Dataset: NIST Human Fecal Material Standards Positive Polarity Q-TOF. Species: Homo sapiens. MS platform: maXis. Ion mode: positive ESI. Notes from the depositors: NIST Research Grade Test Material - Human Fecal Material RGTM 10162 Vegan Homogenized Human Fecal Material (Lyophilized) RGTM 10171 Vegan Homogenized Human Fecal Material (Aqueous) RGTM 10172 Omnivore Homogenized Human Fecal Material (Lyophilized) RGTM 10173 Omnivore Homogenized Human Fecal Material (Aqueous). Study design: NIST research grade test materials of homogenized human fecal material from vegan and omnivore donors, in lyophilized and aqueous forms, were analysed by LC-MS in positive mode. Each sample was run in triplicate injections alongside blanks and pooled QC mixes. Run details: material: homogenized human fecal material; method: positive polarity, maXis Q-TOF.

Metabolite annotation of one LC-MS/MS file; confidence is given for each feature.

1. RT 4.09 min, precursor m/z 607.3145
large, 20-100%: [166.0863 [C9H12NO2+] 180.1015 [C10H14NO2+] 303.1700 [C17H23N2O3+] 464.2192 [C31H30NO3+] 465.2240 [C28H33O6+] 589.3029]
medium, 5-20%: [148.0750 [C9H10NO+] 291.1697 [C16H23N2O3+] 299.1391 [C17H19N2O3+] 301.1547 [C17H21N2O3+] 305.1512 [C21H21O2+] 466.2317 [C26H32N3O5+] 480.2142 [C31H30NO4+] 590.3081]
Likely formula C33H42N4O7 ([M+H]+, ion C33H43N4O7+). Likely class: Tetrapyrroles and derivatives.

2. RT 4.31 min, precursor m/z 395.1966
large, 20-100%: [107.0483 [C7H7O+] 229.1334 [C14H17N2O+] 289.1558 [C21H21O+] 290.1582]
medium, 5-20%: [131.0858 [C10H11+] 145.0999 [C11H13+] 152.0710 168.1003 [C9H14NO2+] 230.1371 271.1426 [C16H19N2O2+] 272.1273 [C16H18NO3+] 273.1279 288.1459 393.2551]
Likely formula C23H26N2O4 ([M+H]+, ion C23H27N2O4+).

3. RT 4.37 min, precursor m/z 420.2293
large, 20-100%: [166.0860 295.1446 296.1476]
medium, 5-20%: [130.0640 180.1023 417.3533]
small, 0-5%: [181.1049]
No annotation.

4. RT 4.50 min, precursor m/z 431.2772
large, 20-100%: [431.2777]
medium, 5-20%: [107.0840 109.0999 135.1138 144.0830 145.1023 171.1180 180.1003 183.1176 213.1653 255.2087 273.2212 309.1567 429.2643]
No confident match or formula.

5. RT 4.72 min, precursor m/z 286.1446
large, 20-100%: [135.0436 [C8H7O2+] 143.0488 [C10H7O+] 201.0542 [C12H9O3+]]
medium, 5-20%: [112.0747 [C6H10NO+] 115.0536 [C9H7+] 131.0482 159.0431 [C10H7O2+] 161.0588 171.0440 [C11H7O2+] 173.0598 [C11H9O2+] 202.0578 286.1447 [C17H20NO3+ precursor]]
small, 0-5%: [136.0463 151.0995]
C17H19NO3, seen as [M+H]+. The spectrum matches Piperine, O=C(C=CC=Cc1ccc2c(c1)OCO2)N1CCCCC1 (MSI level 2). No standard was run, so an isomer is possible.

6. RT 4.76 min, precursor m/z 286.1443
large, 20-100%: [115.0536 [C9H7+] 135.0432 [C8H7O2+] 143.0486 [C10H7O+] 201.0546 [C12H9O3+]]
medium, 5-20%: [103.0542 [C8H7+] 112.0751 [C6H10NO+] 131.0484 [C9H7O+] 151.0979 159.0434 [C10H7O2+] 161.0585 171.0440 [C11H7O2+] 173.0594 [C11H9O2+] 202.0573 286.1443 [C17H20NO3+ precursor]]
Piperine, C17H19NO3, [M+H]+, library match (level 2). SMILES O=C(C=CC=Cc1ccc2c(c1)OCO2)N1CCCCC1 Regioisomers cannot be ruled out by MS2.

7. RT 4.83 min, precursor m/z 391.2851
large, 20-100%: [145.1006 [C11H13+] 149.1319 [C11H17+] 199.1476 [C15H19+] 215.1792 [C16H23+] 309.2583 310.2614 337.2534 355.2637]
medium, 5-20%: [147.1163 [C11H15+] 159.1163 [C12H15+] 161.1320 [C12H17+] 201.1636 [C15H21+] 213.1637 [C16H21+] 356.2674]
[M+H]+, C24H38O4, CC(CCC(=O)O)C1CCC2C3CCC4CC(O)CCC4(C)C3CC(=O)C12C, 12-Ketolithocholic acid [level 2]

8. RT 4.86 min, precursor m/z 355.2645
large, 20-100%: [135.1157 [C10H15+] 145.1001 [C11H13+] 147.1171 [C11H15+] 149.1312 [C11H17+] 159.1177 161.1330 199.1486 215.1791 [C16H23+] 309.2572 [C23H33+] 355.2638 [C24H35O2+ precursor]]
medium, 5-20%: [105.0708 119.0847 [C9H11+] 133.1012 [C10H13+] 261.1838 [C17H25O2+]]
Ion formula C24H35O2+; adduct and structure open. Likely class: Steroids and steroid derivatives. Possibly formed in the source.

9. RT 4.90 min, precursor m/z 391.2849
large, 20-100%: [145.1004 [C11H13+] 147.1158 [C11H15+] 199.1480 [C15H19+] 201.1636 [C15H21+] 213.1635 [C16H21+] 215.1794 [C16H23+] 309.2582 310.2617 337.2531 355.2637]
medium, 5-20%: [149.1319 [C11H17+] 159.1164 [C12H15+] 161.1325 [C12H17+] 325.2527]
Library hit: 12-Ketolithocholic acid; C24H38O4; [M+H]+; CC(CCC(=O)O)C1CCC2C3CCC4CC(O)CCC4(C)C3CC(=O)C12C. Isomers are not excluded.

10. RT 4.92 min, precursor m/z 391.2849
large, 20-100%: [145.1004 [C11H13+] 147.1163 [C11H15+] 149.1318 [C11H17+] 199.1481 [C15H19+] 201.1631 [C15H21+] 213.1634 [C16H21+] 215.1792 [C16H23+] 309.2581 [C23H33+] 310.2615 337.2527 [C24H33O+] 355.2641]
medium, 5-20%: [133.1003 [C10H13+] 159.1166 [C12H15+] 356.2669]
12-Ketolithocholic acid, C24H38O4, [M+H]+, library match (level 2). SMILES CC(CCC(=O)O)C1CCC2C3CCC4CC(O)CCC4(C)C3CC(=O)C12C

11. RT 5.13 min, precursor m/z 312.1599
large, 20-100%: [131.0494 [C9H7O+] 141.0690 [C11H9+] 169.0646 [C12H9O+] 170.0668 197.0586 [C13H9O2+] 227.0709]
medium, 5-20%: [103.0530 [C8H7+] 112.0755 [C6H10NO+] 138.0911 [C8H12NO+] 142.0720 159.0441 [C10H7O2+] 161.0593 [C10H9O2+] 187.0740 [C12H11O2+] 199.0758]
Ion formula C19H22NO3+; adduct and structure open.

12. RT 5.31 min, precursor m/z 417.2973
large, 20-100%: [106.0491 [C3H8NO3+] 116.0338 [C4H6NO3+] 145.0602 [C5H9N2O3+] 237.2209 [C16H29O+] 266.2480 [C17H32NO+] 415.2824]
medium, 5-20%: [83.0863 121.1002 [C9H13+] 135.1169 [C10H15+] 163.0695 215.1789 [C16H23+] 219.2117 238.2243 267.2505]
Likely formula C21H40N2O6 ([M+H]+, ion C21H41N2O6+). Likely class: Carboxylic acids and derivatives.
Ranked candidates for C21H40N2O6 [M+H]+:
- CCCCCCCCCCCCCC(O)CC(=O)NCC(=O)NC(CO)C(=O)O (in silico) (0.13)
- CC(C)CCCCCCCCCCC(O)CC(=O)NCC(=O)NC(CO)C(=O)O (in silico) (0.07)
- not listed (0.80)
